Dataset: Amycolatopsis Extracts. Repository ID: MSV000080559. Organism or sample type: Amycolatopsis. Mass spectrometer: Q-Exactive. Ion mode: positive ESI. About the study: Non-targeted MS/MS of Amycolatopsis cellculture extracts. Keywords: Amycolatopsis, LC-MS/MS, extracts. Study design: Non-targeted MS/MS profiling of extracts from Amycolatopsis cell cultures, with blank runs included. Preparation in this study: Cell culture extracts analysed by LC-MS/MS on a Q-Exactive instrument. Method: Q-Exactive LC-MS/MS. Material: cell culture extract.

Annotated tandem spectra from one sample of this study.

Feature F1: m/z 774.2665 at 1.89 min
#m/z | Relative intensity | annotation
83.0493 | 85 | C5H7O+
85.0286 | 29 | C4H5O2+
97.0285 | 12 | C5H5O2+
101.0598 | 15 | C5H9O2+
109.0285 | 5 | C6H5O2+
127.0390 | 15 | C6H7O3+
145.0496 | 13 | C6H9O4+
227.0917 | 8 | C11H15O5+
245.1020 | 100 | C11H17O6+
Annotation: Ion formula C30H48NO22+; adduct and structure open. Estimated probability 0.94.

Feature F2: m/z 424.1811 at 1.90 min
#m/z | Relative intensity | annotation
83.0494 | 100 | C5H7O+
85.0286 | 29 | C4H5O2+
86.0966 | 12 | 
97.0284 | 12 | C5H5O2+
101.0599 | 14 | C5H9O2+
127.0391 | 13 | C6H7O3+
136.0757 | 10 | 
145.0496 | 10 | C6H9O4+
165.0551 | 7 | C9H9O3+
182.0813 | 15 | C9H12NO3+
197.1281 | 6 | 
215.1393 | 12 | 
227.0916 | 9 | C11H15O5+
245.1020 | 50 | C11H17O6+
Annotation: Likely formula C17H26O11 ([M+NH4]+, ion C17H30NO11+). Estimated probability 0.92.

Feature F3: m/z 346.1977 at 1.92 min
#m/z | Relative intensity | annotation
86.0966 | 13 | C5H12N+
127.0867 | 9 | C6H11N2O+
132.1020 | 7 | C6H14NO2+
142.0864 | 11 | C7H12NO2+
169.0973 | 7 | C8H13N2O2+
187.1078 | 100 | C8H15N2O3+
201.1234 | 14 | C9H17N2O3+
215.1030 | 22 | C9H15N2O4+
Annotation: Likely formula C15H27N3O6 ([M+H]+, ion C15H28N3O6+). Likely class: Polypeptides. Estimated probability 0.99.
Ranked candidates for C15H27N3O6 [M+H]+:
  Val-Asp-Ile, CCC(C)C(NC(=O)C(CC(=O)O)NC(=O)C(N)C(C)C)C(=O)O (0.06)
  Asp-Val-Ile, CCC(C)C(NC(=O)C(NC(=O)C(N)CC(=O)O)C(C)C)C(=O)O (0.04)
  Leu-Asp-Val, CC(C)CC(N)C(=O)NC(CC(=O)O)C(=O)NC(C(=O)O)C(C)C (0.04)
  Val-Asp-Leu, CC(C)CC(NC(=O)C(CC(=O)O)NC(=O)C(N)C(C)C)C(=O)O (0.03)
  Asp-Val-Leu, CC(C)CC(NC(=O)C(NC(=O)C(N)CC(=O)O)C(C)C)C(=O)O (0.03)
  not listed (0.80)

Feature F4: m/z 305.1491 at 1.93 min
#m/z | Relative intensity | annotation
84.0810 | 14 | C5H10N+
112.0758 | 100 | C6H10NO+
162.0915 | 5 | C10H12NO+
208.0970 | 15 | C11H14NO3+
259.1440 | 7 | C15H19N2O2+
305.1492 | 46 | C16H21N2O4+ (precursor)
Annotation: Likely formula C16H20N2O4 ([M+H]+, ion C16H21N2O4+). Likely class: Carboxylic acids and derivatives. Estimated probability 0.96.
Ranked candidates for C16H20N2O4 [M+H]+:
  CC(=O)N1CCCC1C(=O)NC(Cc1ccccc1)C(=O)O (0.23)
  CC(=O)NC(Cc1ccccc1)C(=O)N1CCCC1C(=O)O (0.04)
  not listed (0.73)

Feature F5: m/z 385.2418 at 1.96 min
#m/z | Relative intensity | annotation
86.0954 | 15 | 
96.0796 | 10 | 
113.1074 | 8 | C6H13N2+
127.0867 | 20 | C6H11N2O+
141.1024 | 16 | C7H13N2O+
155.0816 | 25 | C7H11N2O2+
169.1337 | 6 | C9H17N2O+
209.1651 | 17 | C12H21N2O+
215.1394 | 100 | C10H19N2O3+
272.1605 | 20 | C12H22N3O4+
322.2488 | 9 | 
340.2600 | 13 | 
367.1985 | 7 | 
368.2554 | 9 | 
Annotation: Likely formula C18H32N4O5 ([M+H]+, ion C18H33N4O5+). Likely class: Polypeptides. Estimated probability 0.95.
Ranked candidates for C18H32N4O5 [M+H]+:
  CCC(C)C(N)C(=O)NCC(=O)N1CCCC1C(=O)NC(C(=O)O)C(C)C (in silico) (0.11)
  CC(C)CC(N)C(=O)NCC(=O)N1CCCC1C(=O)NC(C(=O)O)C(C)C (in silico) (0.11)
  not listed (0.78)

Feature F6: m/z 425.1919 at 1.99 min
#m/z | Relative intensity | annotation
116.0707 | 32 | C5H10NO2+
120.0809 | 16 | C8H10N+
198.0913 | 20 | C13H12NO+
213.1235 | 6 | C10H17N2O3+
228.1022 | 6 | C14H14NO2+
244.0967 | 8 | C14H14NO3+
246.1125 | 11 | C14H16NO3+
263.1388 | 23 | C14H19N2O3+
264.1230 | 42 | C14H18NO4+
341.1500 | 85 | C19H21N2O4+
371.1606 | 7 | C20H23N2O5+
389.1711 | 100 | C20H25N2O6+
407.1819 | 23 | C20H27N2O7+
425.1929 | 8 | C20H29N2O8+ (precursor)
Annotation: Likely formula C20H28N2O8 ([M+H]+, ion C20H29N2O8+). Likely class: Carboxylic acids and derivatives. Estimated probability 0.95.
Ranked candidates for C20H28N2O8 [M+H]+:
  O=C(CNC(Cc1ccccc1)C(=O)N1CCCC1C(=O)O)C(O)C(O)C(O)CO (in silico) (0.13)
  O=C(O)C1CCCN1C(=O)C(Cc1ccccc1)NCC1(O)OC(CO)C(O)C1O (in silico) (0.04)
  not listed (0.83)

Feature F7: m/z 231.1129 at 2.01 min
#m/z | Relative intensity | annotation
130.0652 | 16 | C9H8N+ indolylmethyl (quinolinium)
144.0809 | 6 | C10H10N+
146.0602 | 10 | C9H8NO+
154.0653 | 6 | C11H8N+
158.0966 | 100 | C11H12N+
168.0809 | 19 | C12H10N+
188.0707 | 31 | C11H10NO2+
214.0864 | 33 | C13H12NO2+
231.1131 | 22 | C13H15N2O2+ (precursor)
Annotation: [M+H]+ of Tetrahydroharman-3-carboxylic acid (C13H14N2O2); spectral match. CC1NC(C(=O)O)Cc2c1[nH]c1ccccc21. Belongs to Alkaloids and derivatives > Harmala alkaloids.

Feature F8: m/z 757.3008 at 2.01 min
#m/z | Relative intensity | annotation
86.0602 | 39 | C4H8NO+
113.0711 | 51 | C5H9N2O+
121.0285 | 83 | C7H5O2+
131.0816 | 78 | C5H11N2O2+
147.0766 | 39 | C5H11N2O3+
157.0610 | 42 | C6H9N2O3+
175.0715 | 46 | C6H11N2O4+
180.0656 | 55 | C9H10NO3+
208.0602 | 100 | C10H10NO4+
246.1085 | 52 | 
277.0815 | 38 | C13H13N2O5+
364.1144 | 39 | 
420.1730 | 88 | 
550.2471 | 39 | 
Annotation: Likely formula C30H44N8O15 ([M+H]+, ion C30H45N8O15+). Likely class: Carboxylic acids and derivatives. Estimated probability 0.98.

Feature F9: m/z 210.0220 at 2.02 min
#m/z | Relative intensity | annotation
164.0166 | 28 | C8H6NOS+
192.0114 | 61 | C9H6NO2S+
210.0221 | 100 | C9H8NO3S+ (precursor)
Annotation: Likely formula C9H7NO3S ([M+H]+, ion C9H8NO3S+). Estimated probability 0.93.

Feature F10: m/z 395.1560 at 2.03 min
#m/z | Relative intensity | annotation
147.0918 | 59 | C9H11N2+
159.0919 | 34 | C10H11N2+
173.1075 | 39 | C11H13N2+
175.0867 | 51 | C10H11N2O+
185.1074 | 15 | C12H13N2+
189.1024 | 15 | C11H13N2O+
217.0975 | 21 | C12H13N2O2+
218.0926 | 13 | C11H12N3O2+
219.0767 | 32 | C11H11N2O3+
247.1441 | 15 | C14H19N2O2+
291.1336 | 68 | C15H19N2O4+
335.1237 | 100 | C16H19N2O6+
352.1506 | 43 | C16H22N3O6+
378.1299 | 83 | C17H20N3O7+
Annotation: Likely formula C17H22N4O7 ([M+H]+, ion C17H23N4O7+). Estimated probability 0.92.
Ranked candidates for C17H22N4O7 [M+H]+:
  Cc1cc2nc(C(=O)NC(N)=O)c(=O)n(CC(O)C(O)C(O)CO)c2cc1C (in silico) (0.11)
  not listed (0.89)

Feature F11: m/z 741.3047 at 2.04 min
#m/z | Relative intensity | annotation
113.0710 | 33 | C5H9N2O+
115.0867 | 100 | C5H11N2O+
121.0285 | 53 | C7H5O2+
131.0816 | 27 | C5H11N2O2+
147.0764 | 31 | C5H11N2O3+
157.0611 | 33 | C6H9N2O3+
175.0715 | 39 | C6H11N2O4+
180.0655 | 44 | C9H10NO3+
208.0601 | 73 | C10H10NO4+
246.1084 | 33 | C9H16N3O5+
277.0811 | 36 | C13H13N2O5+
364.1131 | 36 | 
402.1609 | 27 | 
420.1728 | 85 | C14H30NO13+
Annotation: Ion C29H49N4O18+; neutral C29H48N4O18, RDBE 8; structure open.

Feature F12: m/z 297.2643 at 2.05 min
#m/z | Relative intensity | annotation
86.0966 | 17 | C5H12N+
99.0918 | 11 | C5H11N2+
120.0810 | 4 | C8H10N+
177.1023 | 1 | 
184.1810 | 8 | C10H22N3+
192.1023 | 1 | 
194.1649 | 1 | C11H20N3+
210.1604 | 2 | C11H20N3O+
212.1761 | 1 | C11H22N3O+
252.2437 | 1 | C15H30N3+
253.0965 | 1 | 
279.0818 | 1 | 
280.2380 | 1 | C16H30N3O+
297.2646 | 100 | C16H33N4O+ (precursor)
Annotation: Likely formula C16H32N4O ([M+H]+, ion C16H33N4O+). Likely class: Carboxylic acids and derivatives. Estimated probability 0.72.

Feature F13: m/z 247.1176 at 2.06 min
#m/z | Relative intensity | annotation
81.0337 | 76 | C5H5O+
85.0286 | 100 | C4H5O2+
85.0650 | 60 | C5H9O+
97.0285 | 43 | C5H5O2+
99.0442 | 20 | C5H7O2+
103.0755 | 20 | C5H11O2+
109.0285 | 29 | C6H5O2+
127.0391 | 32 | C6H7O3+
145.0497 | 11 | C6H9O4+
229.1073 | 30 | C11H17O5+
247.1182 | 23 | C11H19O6+ (precursor)
Annotation: Ion formula C11H19O6+; adduct and structure open. Estimated probability 1.00.

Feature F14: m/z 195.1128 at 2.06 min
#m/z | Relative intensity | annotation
123.0917 | 22 | C7H11N2+
149.1075 | 100 | C9H13N2+
177.1024 | 56 | C10H13N2O+
195.1129 | 83 | C10H15N2O2+ (precursor)
Annotation: Ion formula C10H15N2O2+; adduct and structure open. Estimated probability 0.99.

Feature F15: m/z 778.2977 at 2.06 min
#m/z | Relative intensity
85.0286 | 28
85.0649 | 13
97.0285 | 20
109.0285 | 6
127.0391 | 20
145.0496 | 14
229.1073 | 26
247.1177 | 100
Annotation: Unknown.

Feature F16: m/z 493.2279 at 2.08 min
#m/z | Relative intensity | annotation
81.0337 | 22 | C5H5O+
85.0286 | 36 | C4H5O2+
85.0650 | 100 | C5H9O+
97.0285 | 30 | C5H5O2+
99.0441 | 7 | C5H7O2+
103.0754 | 9 | C5H11O2+
109.0285 | 18 | C6H5O2+
127.0391 | 41 | C6H7O3+
145.0497 | 20 | C6H9O4+
175.0967 | 6 | C8H15O4+
187.0965 | 6 | C9H15O4+
229.1073 | 60 | C11H17O5+
247.1176 | 51 | C11H19O6+
447.3476 | 6 | 
Annotation: Ion formula C22H37O12+; adduct and structure open. Likely class: Saccharolipids. Estimated probability 0.99.

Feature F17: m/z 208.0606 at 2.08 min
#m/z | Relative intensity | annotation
107.0492 | 5 | C7H7O+
121.0284 | 7 | C7H5O2+
134.0601 | 22 | C8H8NO+
162.0551 | 49 | C9H8NO2+
208.0606 | 100 | C10H10NO4+ (precursor)
Annotation: Ion formula C10H10NO4+; adduct and structure open. Estimated probability 1.00.

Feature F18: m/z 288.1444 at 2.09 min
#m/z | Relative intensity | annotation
84.0446 | 100 | C4H6NO+
85.0286 | 19 | C4H5O2+
85.0650 | 33 | C5H9O+
86.0966 | 7 | C5H12N+
103.0391 | 36 | C4H7O3+
126.0550 | 55 | C6H8NO2+
168.0657 | 8 | C8H10NO3+
175.1187 | 6 | 
186.0762 | 32 | C8H12NO4+
187.0972 | 4 | C9H15O4+
204.0868 | 23 | C8H14NO5+
211.0968 | 7 | C11H15O4+
270.1345 | 5 | C13H20NO5+
288.1447 | 42 | C13H22NO6+ (precursor)
Annotation: Likely formula C13H21NO6 ([M+H]+, ion C13H22NO6+). Likely class: Carboxylic acids and derivatives. Estimated probability 0.81.
Ranked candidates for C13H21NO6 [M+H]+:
  CC(=O)NC1C(O)OC2C(OC(=O)CC(C)C)COC12 (0.10)
  diethyl 2-(prop-2-enoxycarbonylamino)pentanedioate, C=CCOC(=O)NC(CCC(=O)OCC)C(=O)OCC (0.03)
  not listed (0.87)

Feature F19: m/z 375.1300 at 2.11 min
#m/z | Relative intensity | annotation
86.0966 | 10 | C5H12N+
97.0285 | 29 | C5H5O2+
115.0391 | 8 | C5H7O3+
159.0919 | 17 | C10H11N2+
171.1494 | 12 | 
187.0867 | 7 | C11H11N2O+
199.1445 | 8 | 
243.0877 | 94 | C12H11N4O2+
255.1492 | 8 | C16H19N2O+
272.1756 | 17 | 
285.0979 | 31 | C14H13N4O3+
339.1095 | 11 | C17H15N4O4+
357.1198 | 46 | C17H17N4O5+
375.1296 | 100 | C17H19N4O6+ (precursor)
Annotation: Likely formula C17H18N4O6 ([M+H]+, ion C17H19N4O6+). Likely class: Pteridines and derivatives. Estimated probability 0.94.
Ranked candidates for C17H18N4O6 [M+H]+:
  Cc1cc2nc3c(=O)[nH]c(=O)nc-3n(CC(O)C(O)C(=O)CO)c2cc1C (0.30)
  Cc1cc2nc3c(=O)[nH]c(=O)nc-3n(CC3OC(O)C(O)C3O)c2cc1C (0.12)
  not listed (0.58)

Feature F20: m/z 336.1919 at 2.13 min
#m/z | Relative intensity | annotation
86.0966 | 7 | C5H12N+
120.0809 | 27 | C8H10N+
143.1181 | 100 | C7H15N2O+
166.0865 | 31 | C9H12NO2+
171.1130 | 42 | C8H15N2O2+
237.1227 | 10 | C12H17N2O3+
318.1814 | 4 | C17H24N3O3+
336.1920 | 10 | C17H26N3O4+ (precursor)
Annotation: Likely formula C17H25N3O4 ([M+H]+, ion C17H26N3O4+). Estimated probability 1.00.
Ranked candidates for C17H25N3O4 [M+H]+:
  Gly-Leu-Phe, CC(C)CC(NC(=O)CN)C(=O)NC(Cc1ccccc1)C(=O)O (0.20)
  Leu-Gly-Phe, CC(C)CC(N)C(=O)NCC(=O)NC(Cc1ccccc1)C(=O)O (0.05)
  Val-Ala-Phe, CC(NC(=O)C(N)C(C)C)C(=O)NC(Cc1ccccc1)C(=O)O (0.04)
  not listed (0.71)

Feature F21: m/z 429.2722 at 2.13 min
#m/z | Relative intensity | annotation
86.0966 | 8 | C5H12N+
173.1286 | 19 | C8H17N2O2+
201.1233 | 6 | C9H17N2O3+
229.1548 | 100 | C11H21N2O3+
265.0607 | 6 | 
429.2786 | 12 | 
Annotation: Likely formula C20H36N4O6 ([M+H]+, ion C20H37N4O6+). Estimated probability 0.96.
Ranked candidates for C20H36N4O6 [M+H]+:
  CCC(C)C(NC(=O)C1CCCN1C(=O)C(NC(=O)C(N)C(C)O)C(C)C)C(=O)O (in silico) (0.07)
  CC(C)CC(NC(=O)C1CCCN1C(=O)C(NC(=O)C(N)C(C)O)C(C)C)C(=O)O (in silico) (0.06)
  not listed (0.87)

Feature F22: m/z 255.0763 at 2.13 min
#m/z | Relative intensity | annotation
81.0449 | 18 | C4H5N2+
159.0442 | 2 | C10H7O2+
187.0390 | 5 | C11H7O3+
227.0818 | 13 | C13H11N2O2+
237.0659 | 4 | C14H9N2O2+
238.1439 | 2 | 
255.0764 | 100 | C14H11N2O3+ (precursor)
Annotation: Likely formula C14H10N2O3 ([M+H]+, ion C14H11N2O3+). Estimated probability 0.95.

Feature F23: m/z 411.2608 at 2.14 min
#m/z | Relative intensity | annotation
86.0965 | 4 | C5H12N+
98.0965 | 6 | C6H12N+
112.1121 | 5 | C7H14N+
141.1386 | 5 | C8H17N2+
153.1023 | 38 | C8H13N2O+
169.1337 | 32 | C9H17N2O+
181.0972 | 15 | C9H13N2O2+
197.1285 | 36 | C10H17N2O2+
215.1393 | 100 | C10H19N2O3+
298.1758 | 31 | C14H24N3O4+
411.2642 | 8 | C20H35N4O5+ (precursor)
Annotation: Likely formula C20H34N4O5 ([M+H]+, ion C20H35N4O5+). Likely class: Polypeptides. Estimated probability 0.96.

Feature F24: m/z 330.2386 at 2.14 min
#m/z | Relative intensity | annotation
86.0966 | 22 | C5H12N+
171.1493 | 100 | C9H19N2O+
185.1649 | 23 | C10H21N2O+
199.1442 | 46 | C10H19N2O2+
213.1599 | 10 | C11H21N2O2+
231.1706 | 11 | C11H23N2O3+
Annotation: Likely formula C16H31N3O4 ([M+H]+, ion C16H32N3O4+). Estimated probability 1.00.
Ranked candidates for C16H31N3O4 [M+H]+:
  Val-Val-Ile, CCC(C)C(NC(=O)C(NC(=O)C(N)C(C)C)C(C)C)C(=O)O (0.23)
  Val-Val-Leu, CC(C)CC(NC(=O)C(NC(=O)C(N)C(C)C)C(C)C)C(=O)O (0.16)
  not listed (0.61)

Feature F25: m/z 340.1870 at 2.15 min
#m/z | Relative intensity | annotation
84.0445 | 20 | C4H6NO+
84.0809 | 23 | C5H10N+
86.0965 | 100 | C5H12N+
98.0964 | 18 | C6H12N+
132.1019 | 75 | C6H14NO2+
136.0618 | 10 | 
153.1386 | 13 | C9H17N2+
167.1544 | 69 | C10H19N2+
181.0972 | 99 | C9H13N2O2+
187.1077 | 12 | C8H15N2O3+
195.1492 | 37 | C11H19N2O+
209.0922 | 73 | C10H13N2O3+
223.1443 | 50 | C12H19N2O2+
243.1702 | 25 | C12H23N2O3+
Annotation: Ion formula C16H26N3O5+; adduct and structure open. Estimated probability 0.99.
Ranked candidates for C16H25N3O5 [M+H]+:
  CC(C)CC(NC(=O)C1CCCN1C(=O)C1CCC(=O)N1)C(=O)O (in silico) (0.08)
  CCC(C)C(NC(=O)C1CCCN1C(=O)C1CCC(=O)N1)C(=O)O (in silico) (0.06)
  not listed (0.86)

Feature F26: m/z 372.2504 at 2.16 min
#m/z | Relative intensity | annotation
100.0757 | 5 | C5H10NO+
100.1121 | 15 | C6H14N+
111.0441 | 8 | C6H7O2+
128.0706 | 15 | C6H10NO2+
140.0706 | 6 | C7H10NO2+
182.1540 | 26 | C11H20NO+
210.1490 | 100 | C12H20NO2+
227.1756 | 11 | C12H23N2O2+
228.1595 | 21 | C12H22NO3+
245.1860 | 10 | C12H25N2O3+
337.2120 | 35 | C18H29N2O4+
354.2390 | 17 | C18H32N3O4+
355.2233 | 19 | C18H31N2O5+
372.2497 | 19 | C18H34N3O5+ (precursor)
Annotation: Likely formula C18H33N3O5 ([M+H]+, ion C18H34N3O5+). Likely class: Fatty Acyls. Estimated probability 0.76.

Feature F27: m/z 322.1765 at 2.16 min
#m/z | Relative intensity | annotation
120.0809 | 70 | C8H10N+
129.1023 | 100 | C6H13N2O+
157.0974 | 21 | C7H13N2O2+
166.0865 | 37 | C9H12NO2+
205.0973 | 6 | C11H13N2O2+
Annotation: Likely formula C16H23N3O4 ([M+H]+, ion C16H24N3O4+). Estimated probability 1.00.

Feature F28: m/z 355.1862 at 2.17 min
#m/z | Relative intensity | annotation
86.0965 | 14 | C5H12N+
97.0285 | 10 | C5H5O2+
139.0866 | 15 | C7H11N2O+
150.0553 | 8 | C8H8NO2+
167.0816 | 11 | C8H11N2O2+
194.1176 | 36 | C11H16NO2+
196.1445 | 10 | 
211.1442 | 87 | C11H19N2O2+
212.1283 | 50 | C11H18NO3+
223.1441 | 12 | C12H19N2O2+
309.1803 | 69 | C16H25N2O4+
319.1652 | 64 | C17H23N2O4+
337.1748 | 14 | C17H25N2O5+
355.1849 | 100 | C17H27N2O6+ (precursor)
Annotation: Likely formula C17H26N2O6 ([M+H]+, ion C17H27N2O6+). Estimated probability 0.82.
Ranked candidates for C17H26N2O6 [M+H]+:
  CC(C)CC1C(=O)N2CCCC2C2(O)OC(C(=O)O)(C(C)C)C(=O)N12 (0.27)
  not listed (0.73)

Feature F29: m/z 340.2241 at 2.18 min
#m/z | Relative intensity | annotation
84.0445 | 17 | C4H6NO+
84.0810 | 27 | C5H10N+
86.0966 | 100 | C5H12N+
98.0965 | 25 | C6H12N+
132.1020 | 66 | C6H14NO2+
153.1387 | 10 | C9H17N2+
167.1544 | 98 | C10H19N2+
181.0973 | 87 | C9H13N2O2+
187.1078 | 17 | C8H15N2O3+
195.1493 | 56 | C11H19N2O+
209.0923 | 65 | C10H13N2O3+
223.1444 | 78 | C12H19N2O2+
243.1704 | 35 | C12H23N2O3+
340.2239 | 54 | C17H30N3O4+ (precursor)
Annotation: Likely formula C17H29N3O4 ([M+H]+, ion C17H30N3O4+). Estimated probability 0.94.

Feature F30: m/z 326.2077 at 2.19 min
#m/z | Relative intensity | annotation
83.0857 | 16 | C6H11+
84.0810 | 22 | C5H10N+
86.0966 | 14 | C5H12N+
100.0394 | 45 | C4H6NO2+
116.0707 | 30 | C5H10NO2+
167.1180 | 19 | C9H15N2O+
182.1178 | 68 | C10H16NO2+
183.1493 | 100 | C10H19N2O+
195.1129 | 21 | C10H15N2O2+
199.1440 | 18 | C10H19N2O2+
211.1443 | 54 | C11H19N2O2+
281.1857 | 25 | C15H25N2O3+
309.1805 | 92 | C16H25N2O4+
326.2081 | 57 | C16H28N3O4+ (precursor)
Annotation: Likely formula C16H27N3O4 ([M+H]+, ion C16H28N3O4+). Estimated probability 0.93.
Ranked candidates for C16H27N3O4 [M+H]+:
  Pro-Ile-Pro, CCC(C)C(NC(=O)C1CCCN1)C(=O)N1CCCC1C(=O)O (0.07)
  Pro-Leu-Pro, CC(C)CC(NC(=O)C1CCCN1)C(=O)N1CCCC1C(=O)O (0.05)
  Leu-Pro-Pro, CC(C)CC(N)C(=O)N1CCCC1C(=O)N1CCCC1C(=O)O (0.03)
  not listed (0.85)

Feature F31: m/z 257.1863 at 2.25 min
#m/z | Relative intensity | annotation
86.0966 | 18 | C5H12N+
98.0965 | 13 | C6H12N+
102.0550 | 7 | C4H8NO2+
112.1121 | 19 | C7H14N+
116.0707 | 10 | C5H10NO2+
130.1228 | 4 | C7H16NO+
144.1020 | 53 | C7H14NO2+
158.1178 | 100 | C8H16NO2+
211.0868 | 5 | 
229.0973 | 5 | 
257.1863 | 12 | C13H25N2O3+ (precursor)
Annotation: Likely formula C13H24N2O3 ([M+H]+, ion C13H25N2O3+). Likely class: Carboxylic acids and derivatives. Estimated probability 0.96.
Ranked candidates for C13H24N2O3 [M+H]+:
  CC(C)CC(NC(C)C(=O)N1CCCC1)C(=O)O (0.45)
  not listed (0.55)

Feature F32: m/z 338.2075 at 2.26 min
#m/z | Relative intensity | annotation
84.0810 | 28 | C5H10N+
86.0966 | 13 | C5H12N+
98.0965 | 37 | C6H12N+
128.0707 | 25 | C6H10NO2+
130.0652 | 6 | C9H8N+
154.0844 | 5 | 
167.1545 | 100 | C10H19N2+
195.1493 | 61 | C11H19N2O+
223.1444 | 78 | C12H19N2O2+
225.1213 | 26 | 
241.1548 | 7 | C12H21N2O3+
338.2065 | 70 | C17H28N3O4+ (precursor)
Annotation: Likely formula C17H27N3O4 ([M+H]+, ion C17H28N3O4+). Likely class: Carboxylic acids and derivatives. Estimated probability 0.93.

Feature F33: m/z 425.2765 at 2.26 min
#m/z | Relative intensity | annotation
86.0966 | 31 | C5H12N+
98.0601 | 8 | C5H8NO+
116.0707 | 44 | C5H10NO2+
126.0549 | 7 | C6H8NO2+
169.1337 | 71 | C9H17N2O+
183.1493 | 53 | C10H19N2O+
197.1285 | 73 | C10H17N2O2+
211.1443 | 100 | C11H19N2O2+
215.1394 | 21 | C10H19N2O3+
229.1547 | 6 | C11H21N2O3+
310.2120 | 55 | C16H28N3O3+
312.1911 | 18 | C15H26N3O4+
326.2074 | 4 | C16H28N3O4+
425.2763 | 59 | C21H37N4O5+ (precursor)
Annotation: Likely formula C21H36N4O5 ([M+H]+, ion C21H37N4O5+). Estimated probability 1.00.
Ranked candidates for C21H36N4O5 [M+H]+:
  CC(C)CC(N)C(=O)N1CCCC1C(=O)NC(C(=O)N1CCCC1C(=O)O)C(C)C (in silico) (0.14)
  CCC(C)C(N)C(=O)N1CCCC1C(=O)NC(C(=O)N1CCCC1C(=O)O)C(C)C (in silico) (0.04)
  not listed (0.82)
